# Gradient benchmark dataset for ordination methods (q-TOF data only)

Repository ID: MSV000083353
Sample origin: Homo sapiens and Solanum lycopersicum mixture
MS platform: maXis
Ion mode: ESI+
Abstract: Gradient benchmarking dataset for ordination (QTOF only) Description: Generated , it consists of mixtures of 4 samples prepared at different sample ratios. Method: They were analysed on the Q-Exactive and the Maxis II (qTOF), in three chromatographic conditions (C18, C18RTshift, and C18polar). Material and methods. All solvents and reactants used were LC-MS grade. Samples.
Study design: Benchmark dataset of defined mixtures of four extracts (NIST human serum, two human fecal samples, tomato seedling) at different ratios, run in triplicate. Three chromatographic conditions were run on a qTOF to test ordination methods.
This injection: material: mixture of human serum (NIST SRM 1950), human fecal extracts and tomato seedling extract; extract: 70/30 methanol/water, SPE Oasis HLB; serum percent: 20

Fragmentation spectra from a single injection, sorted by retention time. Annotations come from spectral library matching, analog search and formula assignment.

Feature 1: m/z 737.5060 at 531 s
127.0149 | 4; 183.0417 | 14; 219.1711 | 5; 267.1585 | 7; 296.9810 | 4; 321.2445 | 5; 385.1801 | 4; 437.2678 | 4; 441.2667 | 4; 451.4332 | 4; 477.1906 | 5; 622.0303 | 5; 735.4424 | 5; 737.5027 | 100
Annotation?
Unassigned.

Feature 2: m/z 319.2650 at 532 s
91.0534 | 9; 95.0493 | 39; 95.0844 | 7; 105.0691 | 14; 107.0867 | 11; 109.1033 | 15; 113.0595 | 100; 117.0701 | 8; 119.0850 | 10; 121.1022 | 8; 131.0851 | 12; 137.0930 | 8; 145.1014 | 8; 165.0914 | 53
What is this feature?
C21H35O2+; most likely C21H34O2 as [M+H]+. No structure assigned. Confidence 0.79.
Peak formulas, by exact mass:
95.0493 C6H7O+
105.0691 C8H9+
107.0867 C8H11+
113.0595 C6H9O2+
117.0701 C9H9+
119.0850 C9H11+
121.1022 C9H13+ loss of C12H22O2
131.0851 C10H11+ loss of C11H24O2
145.1014 C11H13+ loss of C10H22O2
165.0914 C10H13O2+ loss of C11H22

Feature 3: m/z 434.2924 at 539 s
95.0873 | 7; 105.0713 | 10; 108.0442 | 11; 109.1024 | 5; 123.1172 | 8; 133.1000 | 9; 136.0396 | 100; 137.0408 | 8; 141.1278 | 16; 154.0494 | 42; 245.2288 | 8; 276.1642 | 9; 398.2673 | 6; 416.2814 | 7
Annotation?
C25H40NO5+; most likely C25H39NO5 as [M+H]+. No structure assigned. Likely class: Benzene and substituted derivatives. Confidence 0.96.
Peak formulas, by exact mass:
108.0442 C6H6NO+
123.1172 C9H15+
136.0396 C7H6NO2+
141.1278 C9H17O+
154.0494 C7H8NO3+
416.2814 C25H38NO4+ loss of H2O

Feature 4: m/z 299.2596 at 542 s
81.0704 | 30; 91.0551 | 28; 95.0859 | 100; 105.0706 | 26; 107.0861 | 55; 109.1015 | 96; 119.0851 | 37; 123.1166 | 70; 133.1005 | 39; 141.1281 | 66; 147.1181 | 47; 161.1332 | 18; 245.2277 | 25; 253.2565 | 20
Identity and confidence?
Ion formula C18H35O3+; adduct and structure open. Likely class: Fatty Acyls. Confidence 1.00.
Peak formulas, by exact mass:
81.0704 C6H9+
91.0551 C7H7+
95.0859 C7H11+
105.0706 C8H9+ loss of C10H26O3
107.0861 C8H11+ loss of C10H24O3
109.1015 C8H13+ loss of C10H22O3
119.0851 C9H11+ loss of C9H24O3
123.1166 C9H15+ loss of C9H20O3
133.1005 C10H13+ loss of C8H22O3
141.1281 C9H17O+ loss of C9H18O2
147.1181 C11H15+ loss of C7H20O3
161.1332 C12H17+ loss of C6H18O3
245.2277 C18H29+ loss of 3 H2O

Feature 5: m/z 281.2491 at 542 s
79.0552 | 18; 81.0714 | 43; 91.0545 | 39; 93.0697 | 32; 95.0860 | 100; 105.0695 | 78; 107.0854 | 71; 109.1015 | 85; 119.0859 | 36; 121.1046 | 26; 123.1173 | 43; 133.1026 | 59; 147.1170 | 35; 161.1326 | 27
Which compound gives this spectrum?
Ion formula C18H33O2+; adduct and structure open. Likely class: Fatty Acyls. Confidence 1.00.
Peak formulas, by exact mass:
79.0552 C6H7+
91.0545 C7H7+ loss of C11H26O2
93.0697 C7H9+ loss of C11H24O2
95.0860 C7H11+ loss of C11H22O2
105.0695 C8H9+ loss of C10H24O2
107.0854 C8H11+ loss of C10H22O2
109.1015 C8H13+ loss of C10H20O2
119.0859 C9H11+ loss of C9H22O2
123.1173 C9H15+ loss of C9H18O2
147.1170 C11H15+ loss of C7H18O2

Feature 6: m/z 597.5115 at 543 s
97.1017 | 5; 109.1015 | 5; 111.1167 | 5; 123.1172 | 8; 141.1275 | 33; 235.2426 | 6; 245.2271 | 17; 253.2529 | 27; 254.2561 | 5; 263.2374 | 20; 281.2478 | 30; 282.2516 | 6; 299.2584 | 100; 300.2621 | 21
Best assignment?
Ion formula C36H69O6+; adduct and structure open. Confidence 0.94.
Peak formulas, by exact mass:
97.1017 C7H13+
109.1015 C8H13+
111.1167 C8H15+
123.1172 C9H15+
141.1275 C9H17O+
235.2426 C17H31+
245.2271 C18H29+
253.2529 C17H33O+
263.2374 C18H31O+
281.2478 C18H33O2+
299.2584 C18H35O3+

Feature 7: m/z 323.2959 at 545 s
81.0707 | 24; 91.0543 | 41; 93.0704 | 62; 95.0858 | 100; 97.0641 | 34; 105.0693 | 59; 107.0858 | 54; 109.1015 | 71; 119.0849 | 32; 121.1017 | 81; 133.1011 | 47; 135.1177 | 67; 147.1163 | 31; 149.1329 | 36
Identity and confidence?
Ion formula C21H39O2+; adduct and structure open. Confidence 0.97.
Peak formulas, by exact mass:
81.0707 C6H9+
91.0543 C7H7+
93.0704 C7H9+
95.0858 C7H11+
97.0641 C6H9O+
105.0693 C8H9+
107.0858 C8H11+
109.1015 C8H13+
119.0849 C9H11+
121.1017 C9H13+
133.1011 C10H13+ loss of C11H26O2
135.1177 C10H15+ loss of C11H24O2
147.1163 C11H15+ loss of C10H24O2
149.1329 C11H17+ loss of C10H22O2

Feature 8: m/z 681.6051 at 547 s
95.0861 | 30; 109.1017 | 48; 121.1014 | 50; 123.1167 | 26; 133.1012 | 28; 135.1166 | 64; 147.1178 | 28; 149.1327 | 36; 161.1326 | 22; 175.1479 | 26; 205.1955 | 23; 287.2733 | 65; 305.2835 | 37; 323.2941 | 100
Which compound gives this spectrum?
Ion formula C42H81O6+; adduct and structure open. Confidence 0.98.
Peak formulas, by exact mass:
95.0861 C7H11+
109.1017 C8H13+
121.1014 C9H13+
123.1167 C9H15+
133.1012 C10H13+
135.1166 C10H15+
147.1178 C11H15+
149.1327 C11H17+
161.1326 C12H17+
175.1479 C13H19+
205.1955 C15H25+
287.2733 C21H35+
305.2835 C21H37O+
323.2941 C21H39O2+

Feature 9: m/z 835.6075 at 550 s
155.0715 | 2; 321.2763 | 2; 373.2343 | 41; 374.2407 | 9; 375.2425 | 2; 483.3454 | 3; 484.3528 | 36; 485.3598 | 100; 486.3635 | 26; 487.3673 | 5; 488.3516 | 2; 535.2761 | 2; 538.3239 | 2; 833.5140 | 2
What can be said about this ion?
Not annotated.

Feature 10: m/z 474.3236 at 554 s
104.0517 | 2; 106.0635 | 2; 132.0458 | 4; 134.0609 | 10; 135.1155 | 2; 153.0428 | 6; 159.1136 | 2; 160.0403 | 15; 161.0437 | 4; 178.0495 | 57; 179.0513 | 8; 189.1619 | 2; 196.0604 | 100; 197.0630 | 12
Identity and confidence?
Unassigned.

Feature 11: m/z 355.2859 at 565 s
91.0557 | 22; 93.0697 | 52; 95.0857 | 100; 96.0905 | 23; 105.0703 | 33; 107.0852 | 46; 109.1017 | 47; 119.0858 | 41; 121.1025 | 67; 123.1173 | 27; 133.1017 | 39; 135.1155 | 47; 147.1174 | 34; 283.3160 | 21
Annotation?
Ion formula C21H39O4+; adduct and structure open. Confidence 1.00.
Peak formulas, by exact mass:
93.0697 C7H9+
95.0857 C7H11+
105.0703 C8H9+
107.0852 C8H11+
109.1017 C8H13+
119.0858 C9H11+
123.1173 C9H15+
133.1017 C10H13+
147.1174 C11H15+

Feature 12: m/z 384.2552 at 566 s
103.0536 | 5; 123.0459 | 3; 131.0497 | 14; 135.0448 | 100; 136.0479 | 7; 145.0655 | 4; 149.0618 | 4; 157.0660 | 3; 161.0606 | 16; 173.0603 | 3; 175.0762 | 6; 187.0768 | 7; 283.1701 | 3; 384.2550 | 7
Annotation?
Putatively guineensine (C24H33NO3, [M+H]+): CC(C)CNC(=O)C=CC=CCCCCCCC=Cc1ccc2c(c1)OCO2 The spectrum does not place double bonds or branches. Class: Benzodioxoles.
Peak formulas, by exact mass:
103.0536 C8H7+
131.0497 C9H7O+
135.0448 C8H7O2+
145.0655 C10H9O+
157.0660 C11H9O+
161.0606 C10H9O2+
173.0603 C11H9O2+
175.0762 C11H11O2+
187.0768 C12H11O2+ loss of C12H23NO
283.1701 C19H23O2+ loss of C5H11NO
384.2550 precursor

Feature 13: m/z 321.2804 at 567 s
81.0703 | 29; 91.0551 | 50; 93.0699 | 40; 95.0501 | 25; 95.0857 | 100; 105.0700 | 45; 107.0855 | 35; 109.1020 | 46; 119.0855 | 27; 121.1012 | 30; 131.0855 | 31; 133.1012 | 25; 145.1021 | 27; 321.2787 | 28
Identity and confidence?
Ion formula C21H37O2+; adduct and structure open. Confidence 1.00.
Peak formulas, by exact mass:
81.0703 C6H9+
91.0551 C7H7+
93.0699 C7H9+
95.0501 C6H7O+
95.0857 C7H11+
105.0700 C8H9+
107.0855 C8H11+
109.1020 C8H13+
119.0855 C9H11+
121.1012 C9H13+
131.0855 C10H11+ loss of C11H26O2
133.1012 C10H13+ loss of C11H24O2
145.1021 C11H13+ loss of C10H24O2
321.2787 precursor

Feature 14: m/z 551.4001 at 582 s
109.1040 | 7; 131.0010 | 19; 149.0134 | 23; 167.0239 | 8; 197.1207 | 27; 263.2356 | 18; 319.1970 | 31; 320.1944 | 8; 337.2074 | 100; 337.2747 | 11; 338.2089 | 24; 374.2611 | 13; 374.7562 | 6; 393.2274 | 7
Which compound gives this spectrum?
No annotation.

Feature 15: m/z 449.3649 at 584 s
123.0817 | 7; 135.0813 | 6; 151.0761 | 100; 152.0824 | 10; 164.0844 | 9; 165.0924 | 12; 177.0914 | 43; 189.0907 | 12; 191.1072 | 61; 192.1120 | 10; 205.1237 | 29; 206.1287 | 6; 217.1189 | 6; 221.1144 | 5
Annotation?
C28H49O4+; most likely C28H48O4 as [M+H]+. No structure assigned. Likely class: Prenol lipids. Confidence 0.95.
Peak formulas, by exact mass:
135.0813 C9H11O+
151.0761 C9H11O2+
165.0924 C10H13O2+
177.0914 C11H13O2+
189.0907 C12H13O2+
191.1072 C12H15O2+
205.1237 C13H17O2+

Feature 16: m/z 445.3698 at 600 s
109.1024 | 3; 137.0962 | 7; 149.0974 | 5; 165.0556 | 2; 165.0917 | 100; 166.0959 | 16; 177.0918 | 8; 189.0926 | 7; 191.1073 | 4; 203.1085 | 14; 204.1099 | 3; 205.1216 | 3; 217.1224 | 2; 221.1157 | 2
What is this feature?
Ion formula C29H49O3+; adduct and structure open. Likely class: Prenol lipids. Confidence 1.00.
Structure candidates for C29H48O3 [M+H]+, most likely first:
Cc1c(C)c2c(c(C)c1O)CC(=O)C(C)(CCCC(C)CCCC(C)CCCC(C)C)O2 7%
Cc1c(C)c2c(c(C)c1O)CCC(C)(CCCC(C)CCCC(C)CCCC(C)C=O)O2 (in silico) 5%
something else 88%
Peak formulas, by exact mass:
137.0962 C9H13O+
149.0974 C10H13O+
165.0917 C10H13O2+
177.0918 C11H13O2+

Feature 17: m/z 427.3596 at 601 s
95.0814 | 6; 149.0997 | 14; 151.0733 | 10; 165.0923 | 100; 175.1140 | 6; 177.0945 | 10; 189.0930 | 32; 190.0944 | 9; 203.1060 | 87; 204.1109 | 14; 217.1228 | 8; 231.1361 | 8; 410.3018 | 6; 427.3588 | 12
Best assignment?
Ion formula C29H47O2+; adduct and structure open. This ion alone may not settle the call. Confidence 0.90.
Peak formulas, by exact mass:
165.0923 C10H13O2+
203.1060 C13H15O2+
217.1228 C14H17O2+
427.3588 precursor

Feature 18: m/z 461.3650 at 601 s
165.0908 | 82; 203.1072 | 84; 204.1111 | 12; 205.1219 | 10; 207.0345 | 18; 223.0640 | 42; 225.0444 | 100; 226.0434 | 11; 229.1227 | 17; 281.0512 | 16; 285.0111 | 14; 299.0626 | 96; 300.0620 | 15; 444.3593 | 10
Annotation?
No annotation.

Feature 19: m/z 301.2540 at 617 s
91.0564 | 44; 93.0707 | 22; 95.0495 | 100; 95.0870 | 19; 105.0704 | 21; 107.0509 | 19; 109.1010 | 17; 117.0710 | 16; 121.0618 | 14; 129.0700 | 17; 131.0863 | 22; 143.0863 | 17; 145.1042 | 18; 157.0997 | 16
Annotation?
Ion formula C21H33O+; adduct and structure open. Confidence 0.99.
Structure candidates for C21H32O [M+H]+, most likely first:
2-[(1E,8Z,11Z)-heptadeca-1,8,11-trienyl]furan, CCCCCC=CCC=CCCCCCC=Cc1ccco1 10%
something else 90%
Peak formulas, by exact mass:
93.0707 C7H9+
95.0495 C6H7O+
105.0704 C8H9+ loss of C13H24O
109.1010 C8H13+ loss of C13H20O
117.0710 C9H9+ loss of C12H24O
129.0700 C10H9+ loss of C11H24O
131.0863 C10H11+ loss of C11H22O
143.0863 C11H11+ loss of C10H22O

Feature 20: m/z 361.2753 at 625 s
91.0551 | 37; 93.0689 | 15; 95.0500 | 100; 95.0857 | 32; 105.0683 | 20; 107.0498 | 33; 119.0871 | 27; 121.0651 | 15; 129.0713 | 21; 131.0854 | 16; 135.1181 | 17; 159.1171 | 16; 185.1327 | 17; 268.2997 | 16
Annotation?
Ion formula C23H37O3+; adduct and structure open. Confidence 0.99.
Peak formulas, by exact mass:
91.0551 C7H7+
95.0500 C6H7O+
95.0857 C7H11+
107.0498 C7H7O+
121.0651 C8H9O+
131.0854 C10H11+
159.1171 C12H15+
185.1327 C14H17+ loss of C9H20O3

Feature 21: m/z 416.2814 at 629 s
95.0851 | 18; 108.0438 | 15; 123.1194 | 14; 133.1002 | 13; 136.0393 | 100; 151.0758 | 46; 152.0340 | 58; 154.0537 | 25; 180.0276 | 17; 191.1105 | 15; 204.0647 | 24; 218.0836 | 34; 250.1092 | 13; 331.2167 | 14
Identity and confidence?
C25H38NO4+; most likely C25H37NO4 as [M+H]+. No structure assigned. Likely class: Benzene and substituted derivatives. Confidence 0.92.
Peak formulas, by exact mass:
95.0851 C7H11+
108.0438 C6H6NO+
136.0393 C7H6NO2+
151.0758 C9H11O2+
152.0340 C7H6NO3+
250.1092 C13H16NO4+ loss of C12H22
331.2167 C20H29NO3+•

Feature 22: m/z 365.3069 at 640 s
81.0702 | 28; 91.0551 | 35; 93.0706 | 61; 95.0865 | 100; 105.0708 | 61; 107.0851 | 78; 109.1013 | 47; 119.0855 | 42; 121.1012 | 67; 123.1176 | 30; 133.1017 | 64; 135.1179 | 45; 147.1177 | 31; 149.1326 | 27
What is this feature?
Ion formula C23H41O3+; adduct and structure open. Confidence 1.00.
Peak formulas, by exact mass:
81.0702 C6H9+
91.0551 C7H7+
93.0706 C7H9+
95.0865 C7H11+
105.0708 C8H9+
107.0851 C8H11+
109.1013 C8H13+
119.0855 C9H11+
121.1012 C9H13+
123.1176 C9H15+
133.1017 C10H13+
135.1179 C10H15+
147.1177 C11H15+
149.1326 C11H17+

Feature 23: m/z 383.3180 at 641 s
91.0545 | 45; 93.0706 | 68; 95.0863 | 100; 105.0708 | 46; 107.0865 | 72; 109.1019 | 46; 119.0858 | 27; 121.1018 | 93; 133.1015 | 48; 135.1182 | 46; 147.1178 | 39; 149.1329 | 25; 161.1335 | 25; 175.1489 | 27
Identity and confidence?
C23H43O4+; most likely C23H42O4 as [M+H]+. No structure assigned. Confidence 0.96.
Peak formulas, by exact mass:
91.0545 C7H7+
93.0706 C7H9+
95.0863 C7H11+
105.0708 C8H9+
107.0865 C8H11+
109.1019 C8H13+
119.0858 C9H11+
121.1018 C9H13+
133.1015 C10H13+
147.1178 C11H15+
149.1329 C11H17+
161.1335 C12H17+
175.1489 C13H19+

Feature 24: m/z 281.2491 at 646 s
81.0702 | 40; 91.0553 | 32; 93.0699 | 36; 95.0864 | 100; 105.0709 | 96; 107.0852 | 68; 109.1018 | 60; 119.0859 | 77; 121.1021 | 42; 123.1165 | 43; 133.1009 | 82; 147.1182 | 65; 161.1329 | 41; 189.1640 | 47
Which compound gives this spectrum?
Ion formula C18H33O2+; adduct and structure open. Confidence 1.00.
Peak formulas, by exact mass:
81.0702 C6H9+
91.0553 C7H7+ loss of C11H26O2
93.0699 C7H9+ loss of C11H24O2
95.0864 C7H11+ loss of C11H22O2
105.0709 C8H9+ loss of C10H24O2
107.0852 C8H11+ loss of C10H22O2
109.1018 C8H13+ loss of C10H20O2
119.0859 C9H11+ loss of C9H22O2
121.1021 C9H13+ loss of C9H20O2
123.1165 C9H15+ loss of C9H18O2
133.1009 C10H13+ loss of C8H20O2

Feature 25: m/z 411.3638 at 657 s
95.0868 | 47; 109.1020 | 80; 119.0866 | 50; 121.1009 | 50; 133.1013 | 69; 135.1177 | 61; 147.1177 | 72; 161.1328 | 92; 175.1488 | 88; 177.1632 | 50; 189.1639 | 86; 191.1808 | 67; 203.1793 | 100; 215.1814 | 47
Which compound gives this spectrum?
C29H47O+; most likely C29H46O as [M+H]+. No structure assigned. Likely class: Prenol lipids. Confidence 0.83.
Structure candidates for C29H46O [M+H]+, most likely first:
CC1(C)CCC2CCC3(C)C(=CCC4C5(C)CCC(=O)C(C)(C)C5CCC43C)C2C1 26%
CC1CCC2(C)CCC3(C)C(=CCC4C5(C)CCC(=O)C(C)C5CCC43C)C2C1C 3%
something else 71%
Peak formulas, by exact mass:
109.1020 C8H13+
119.0866 C9H11+
121.1009 C9H13+
133.1013 C10H13+
135.1177 C10H15+
147.1177 C11H15+
161.1328 C12H17+
175.1488 C13H19+
177.1632 C13H21+
189.1639 C14H21+
191.1808 C14H23+
203.1793 C15H23+

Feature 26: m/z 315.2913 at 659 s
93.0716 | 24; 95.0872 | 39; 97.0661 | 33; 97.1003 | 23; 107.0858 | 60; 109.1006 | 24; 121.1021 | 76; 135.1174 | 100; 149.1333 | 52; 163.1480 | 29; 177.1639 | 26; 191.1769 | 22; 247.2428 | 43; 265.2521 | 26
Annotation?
C19H39O3+; most likely C19H38O3 as [M+H]+. No structure assigned. Likely class: Fatty Acyls. Confidence 0.98.
Peak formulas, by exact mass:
107.0858 C8H11+
109.1006 C8H13+
121.1021 C9H13+ loss of C10H26O3
135.1174 C10H15+ loss of C9H24O3
149.1333 C11H17+ loss of C8H22O3
163.1480 C12H19+ loss of C7H20O3
247.2428 C18H31+ loss of CH8O3
265.2521 C18H33O+ loss of CH6O2

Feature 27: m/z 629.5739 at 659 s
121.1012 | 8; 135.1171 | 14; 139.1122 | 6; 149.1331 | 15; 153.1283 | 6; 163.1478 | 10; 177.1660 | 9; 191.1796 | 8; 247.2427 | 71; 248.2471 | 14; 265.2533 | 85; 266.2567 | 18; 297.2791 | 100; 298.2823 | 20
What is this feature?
Ion formula C38H77O6+; adduct and structure open. Likely class: Fatty Acyls. Confidence 0.99.
Peak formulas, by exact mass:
121.1012 C9H13+
135.1171 C10H15+
139.1122 C9H15O+
149.1331 C11H17+
153.1283 C10H17O+
163.1478 C12H19+
191.1796 C14H23+
247.2427 C18H31+
265.2533 C18H33O+
297.2791 C19H37O2+

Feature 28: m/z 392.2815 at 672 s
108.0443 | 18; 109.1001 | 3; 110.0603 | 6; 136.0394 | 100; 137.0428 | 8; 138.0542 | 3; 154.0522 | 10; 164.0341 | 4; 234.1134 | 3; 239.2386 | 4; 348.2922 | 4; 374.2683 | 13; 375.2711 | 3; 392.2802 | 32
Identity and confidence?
Ion formula C23H38NO4+; adduct and structure open. Likely class: Benzene and substituted derivatives. Confidence 1.00.
Peak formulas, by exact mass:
108.0443 C6H6NO+
110.0603 C6H8NO+
136.0394 C7H6NO2+
374.2683 C23H36NO3+ loss of H2O
392.2802 precursor

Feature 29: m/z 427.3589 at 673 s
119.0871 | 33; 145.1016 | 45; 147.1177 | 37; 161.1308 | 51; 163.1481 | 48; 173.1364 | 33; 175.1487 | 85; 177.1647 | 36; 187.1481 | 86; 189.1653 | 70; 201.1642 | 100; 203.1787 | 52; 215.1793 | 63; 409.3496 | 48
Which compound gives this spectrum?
Ion formula C29H47O2+; adduct and structure open. Confidence 1.00.
Peak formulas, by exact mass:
145.1016 C11H13+
147.1177 C11H15+
163.1481 C12H19+
175.1487 C13H19+
177.1647 C13H21+
187.1481 C14H19+
189.1653 C14H21+
201.1642 C15H21+
203.1787 C15H23+
215.1793 C16H23+
409.3496 C29H45O+ loss of H2O

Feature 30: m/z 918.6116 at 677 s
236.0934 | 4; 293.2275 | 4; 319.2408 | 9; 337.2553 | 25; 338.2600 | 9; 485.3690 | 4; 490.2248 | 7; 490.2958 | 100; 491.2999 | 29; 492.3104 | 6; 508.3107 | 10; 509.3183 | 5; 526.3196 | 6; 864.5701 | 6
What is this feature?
No annotation.

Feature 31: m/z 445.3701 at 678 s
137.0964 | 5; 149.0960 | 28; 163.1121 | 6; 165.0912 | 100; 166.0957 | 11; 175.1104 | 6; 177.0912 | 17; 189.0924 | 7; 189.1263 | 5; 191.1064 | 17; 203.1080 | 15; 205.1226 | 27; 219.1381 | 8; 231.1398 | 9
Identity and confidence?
Ion formula C29H49O3+; adduct and structure open. Likely class: Prenol lipids. Confidence 1.00.
Peak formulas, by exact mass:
137.0964 C9H13O+
149.0960 C10H13O+
163.1121 C11H15O+
165.0912 C10H13O2+
177.0912 C11H13O2+
189.0924 C12H13O2+
191.1064 C12H15O2+
203.1080 C13H15O2+
205.1226 C13H17O2+
219.1381 C14H19O2+
231.1398 C15H19O2+

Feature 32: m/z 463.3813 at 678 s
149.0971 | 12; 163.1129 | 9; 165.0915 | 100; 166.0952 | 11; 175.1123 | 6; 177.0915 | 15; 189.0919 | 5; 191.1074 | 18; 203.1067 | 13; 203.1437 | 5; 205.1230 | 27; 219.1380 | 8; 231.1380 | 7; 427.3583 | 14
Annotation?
C29H51O4+; most likely C29H50O4 as [M+H]+. No structure assigned. Likely class: Prenol lipids. Confidence 0.98.
Structure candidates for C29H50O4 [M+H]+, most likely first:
Cc1c(C)c2c(c(C)c1O)CCC(C)(CCCC(C)CCCC(C)(O)CCCC(C)(C)O)O2 22%
Cc1c(C)c2c(c(C)c1O)CCC(C)(CCCC(C)CC(O)CC(C)CCCC(C)(C)O)O2 5%
CC1=C(C)C(=O)C(CCC(C)(O)CCCC(C)CCCC(C)CCCC(C)CO)=C(C)C1=O 4%
something else 69%
Peak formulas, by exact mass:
149.0971 C10H13O+
163.1129 C11H15O+
165.0915 C10H13O2+
175.1123 C12H15O+
177.0915 C11H13O2+
189.0919 C12H13O2+
191.1074 C12H15O2+
203.1067 C13H15O2+
203.1437 C14H19O+
205.1230 C13H17O2+
219.1380 C14H19O2+
231.1380 C15H19O2+
427.3583 C29H47O2+ loss of 2 H2O

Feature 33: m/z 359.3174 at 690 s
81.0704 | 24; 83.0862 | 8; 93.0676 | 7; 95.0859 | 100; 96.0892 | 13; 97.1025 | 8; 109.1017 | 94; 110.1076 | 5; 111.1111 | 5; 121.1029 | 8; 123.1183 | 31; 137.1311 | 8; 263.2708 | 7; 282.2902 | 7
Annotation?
Ion formula C21H43O4+; adduct and structure open. This ion alone may not settle the call. Confidence 0.90.
Peak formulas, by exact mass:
81.0704 C6H9+
83.0862 C6H11+
95.0859 C7H11+
109.1017 C8H13+
